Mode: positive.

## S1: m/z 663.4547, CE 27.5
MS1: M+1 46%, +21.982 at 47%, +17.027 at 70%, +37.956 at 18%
strong (>30%): 495.2667 [C30H40O4P+] 551.3293 [C34H48O4P+]
medium (5-30%): 97.0079 439.2039 [C26H32O4P+] 555.3235 607.3915 [C38H56O4P+ (loss of C4H8)] 611.3857
weak (<5%): 55.0296 57.0707 383.1405
Level 2: Tris(2,4-di-tert-butylphenyl)phosphate | C42H63O4P | [M+H]+ | CC(C)(C)c1ccc(OP(=O)(Oc2ccc(C(C)(C)C)cc2C(C)(C)C)Oc2ccc(C(C)(C)C)cc2C(C)(C)C)c(C(C)(C)C)c1 Stereochemistry is not determined. Belongs to Organic acids and derivatives > Organic phosphoric acids and derivatives. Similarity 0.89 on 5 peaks. RT = 14.7 min

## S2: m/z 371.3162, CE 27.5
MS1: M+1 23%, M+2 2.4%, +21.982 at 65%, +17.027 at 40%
strong (>30%): 71.0864 [C5H11+] 101.0603 [C5H9O2+] 111.0445 [C6H7O2+] 129.0550 [C6H9O3+] 147.0655 [C6H11O4+]
medium (5-30%): 57.0708 [C4H9+] 91.0581 171.1019 268.2636 285.0101
C22H42O4, [M+H]+: Di(2-ethylhexyl) adipate or an isomer (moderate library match). CCCCC(CC)COC(=O)CCCCC(=O)OCC(CC)CCCC. Class: Lipids and lipid-like molecules / Fatty Acyls. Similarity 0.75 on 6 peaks. RT = 14.6 min

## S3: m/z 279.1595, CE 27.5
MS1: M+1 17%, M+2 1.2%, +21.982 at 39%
strong (>30%): 149.0236 [C8H5O3+]
medium (5-30%): 57.0708 [C4H9+] 167.0341 [C8H7O4+] 191.0706 [C11H11O3+ (loss of C5H12O)] 209.0811 [C11H13O4+ (loss of C5H10)]
Ion C16H23O4+, likely [M+H]+ of C16H22O4; structure open. Class: Benzene and substituted derivatives. RT = 14.6 min.
Chance of each structure for C16H22O4 [M+H]+: 0.06 2-O-pentan-2-yl 1-O-propyl benzene-1,2-dicarboxylate, CCCOC(=O)c1ccccc1C(=O)OC(C)CCC; 0.04 Dibutyl phthalate, CCCCOC(=O)c1ccccc1C(=O)OCCCC; 0.03 Diisobutyl phthalate, CC(C)COC(=O)c1ccccc1C(=O)OCC(C)C; 0.87 none of these

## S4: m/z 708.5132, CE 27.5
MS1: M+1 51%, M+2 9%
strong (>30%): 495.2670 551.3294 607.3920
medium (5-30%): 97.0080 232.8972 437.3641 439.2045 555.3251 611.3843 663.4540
No confident match or formula. RT = 14.6 min

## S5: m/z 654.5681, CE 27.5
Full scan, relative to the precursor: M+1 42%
strong (>30%): 71.0499 [C4H7O+] 381.3006 [C23H41O4+] 383.3161 [C23H43O4+] 549.4890 [C35H65O4+]
medium (5-30%): 81.0706 [C6H9+] 83.0862 [C6H11+] 89.0604 95.0861 [C7H11+] 109.1016 [C8H13+] 237.2217 [C16H29O+]
Level 3: TG 36:1 | C39H72O6 | [M+NH4]+. Only the total of carbons and double bonds is known. RT = 14.6 min

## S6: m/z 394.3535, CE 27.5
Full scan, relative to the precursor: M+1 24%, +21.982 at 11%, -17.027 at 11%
strong (>30%): 89.0603 133.0862 195.1231 [C8H19O5+]
medium (5-30%): 57.0708 [C4H9+] 97.0065 107.0707 [C4H11O3+] 151.0968 [C6H15O4+] 177.1124 377.2619 394.3477
Ion C21H48NO5+, likely [M+NH4]+ of C21H44O5; structure open. Class: Organooxygen compounds. RT = 14.5 min.
Chance of each structure for C21H44O5 [M+NH4]+: 0.13 2-[2-[2-(2-tridecoxyethoxy)ethoxy]ethoxy]ethanol, CCCCCCCCCCCCCOCCOCCOCCOCCO; 0.06 2-[2-[2-(2-tridecan-7-yloxyethoxy)ethoxy]ethoxy]ethanol, CCCCCCC(CCCCCC)OCCOCCOCCOCCO; 0.04 CCCCCCCCCCCC(C)OCCOCCOCCOCCO (in silico); 0.77 none of these

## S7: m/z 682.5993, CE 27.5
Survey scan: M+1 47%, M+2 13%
strong (>30%): 57.0708 [C4H9+] 95.0862 [C7H11+] 109.1017 [C8H13+] 216.9230 226.9519 411.3475 [C25H47O4+] 437.3635 [C27H49O4+] 521.4567
medium (5-30%): 83.0862 [C6H11+] 127.1122 [C8H15O+]
triacylglycerol; TG 38:1; C41H76O6; [M+NH4]+. RT = 14.7 min

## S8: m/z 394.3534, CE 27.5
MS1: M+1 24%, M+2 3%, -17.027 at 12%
strong (>30%): 89.0604 133.0862 195.1231 [C8H19O5+]
medium (5-30%): 82.9455 97.0085 107.0707 [C4H11O3+] 149.1172 [C7H17O3+] 151.0968 [C6H15O4+] 177.1127 394.3477
Ion C21H48NO5+, likely [M+NH4]+ of C21H44O5; structure open. Class: Organooxygen compounds. RT = 14.7 min.
Chance of each structure for C21H44O5 [M+NH4]+: 0.13 2-[2-[2-(2-tridecoxyethoxy)ethoxy]ethoxy]ethanol, CCCCCCCCCCCCCOCCOCCOCCOCCO; 0.06 2-[2-[2-(2-tridecan-7-yloxyethoxy)ethoxy]ethoxy]ethanol, CCCCCCC(CCCCCC)OCCOCCOCCOCCO; 0.04 CCCCCCCCCCCC(C)OCCOCCOCCOCCO (in silico); 0.77 none of these

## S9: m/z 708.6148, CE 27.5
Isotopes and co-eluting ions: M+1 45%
strong (>30%): 437.3636 [C27H49O4+] 547.4734 [C35H63O4+]
medium (5-30%): 57.0708 [C4H9+] 81.0706 [C6H9+] 109.1017 [C8H13+] 127.1121 [C8H15O+] 237.2216 [C16H29O+] 495.2670 551.3301 607.3921
Lipid: TG 40:2 (C43H78O6, [M+NH4]+). Sum composition; the individual chains are not resolved. RT = 14.7 min

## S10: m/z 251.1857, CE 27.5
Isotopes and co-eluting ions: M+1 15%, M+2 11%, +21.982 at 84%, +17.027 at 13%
strong (>30%): 59.0500 [C3H7O+] 98.9847 101.0966 [C6H13O+]
medium (5-30%): 57.0344 [C3H5O+] 83.0861 [C6H11+] 89.0603 [C4H9O2+] 117.0914 [C6H13O2+] 149.0236 153.0702 159.0420
Ion C12H27O5+, likely [M+H]+ of C12H26O5; structure open. Class: Organooxygen compounds. RT = 14.7 min.
Chance of each structure for C12H26O5 [M+H]+: 0.31 Tetrapropylene glycol, CC(O)COC(C)COC(C)COC(C)CO; 0.06 1-[2-[2-(2-hydroxypropoxy)propoxy]propoxy]propan-2-ol, CC(O)COCC(C)OCC(C)OCC(C)O; 0.05 3-[3-[3-(3-hydroxypropoxy)propoxy]propoxy]propan-1-ol, OCCCOCCCOCCCOCCCO; 0.03 CC(O)COC(C)COCC(C)OCC(C)O; 0.55 none of these

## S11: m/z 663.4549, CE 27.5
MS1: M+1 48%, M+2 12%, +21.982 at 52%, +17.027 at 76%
strong (>30%): 495.2669 [C30H40O4P+] 551.3297 [C34H48O4P+]
medium (5-30%): 439.2044 [C26H32O4P+] 555.3246 607.3937 [C38H56O4P+ (loss of C4H8)]
weak (<5%): 55.0297 57.0707 97.0079 383.1412 [C22H24O4P+] 611.3878
Neutral formula C42H63O4P ([M+H]+); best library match Tris(2,4-di-tert-butylphenyl)phosphate, SMILES CC(C)(C)c1ccc(OP(=O)(Oc2ccc(C(C)(C)C)cc2C(C)(C)C)Oc2ccc(C(C)(C)C)cc2C(C)(C)C)c(C(C)(C)C)c1. Class: Organic acids and derivatives / Organic phosphoric acids and derivatives. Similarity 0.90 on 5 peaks. RT = 14.5 min

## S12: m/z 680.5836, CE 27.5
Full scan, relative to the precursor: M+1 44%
strong (>30%): 95.0861 [C7H11+] 383.3156 407.3163 [C25H43O4+] 409.3318 [C25H45O4+] 495.2672 551.3304 575.5047 [C37H67O4+] 607.3914
medium (5-30%): 71.0498 [C4H7O+] 81.0706 [C6H9+]
triacylglycerol; TG 38:2; C41H74O6; [M+NH4]+. Only the total of carbons and double bonds is known. RT = 14.5 min

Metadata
Organism or sample type: Homo sapiens
MS platform: Thermo Q Exactive Orbitrap
Sample: treatment: adipogenic differentiation cocktail; time: day 19; extract: hexane phase; method: hexane phase; reversed phase C18; positive mode; strain: TERT-hWA; material: Adipocyte spheroids
Study: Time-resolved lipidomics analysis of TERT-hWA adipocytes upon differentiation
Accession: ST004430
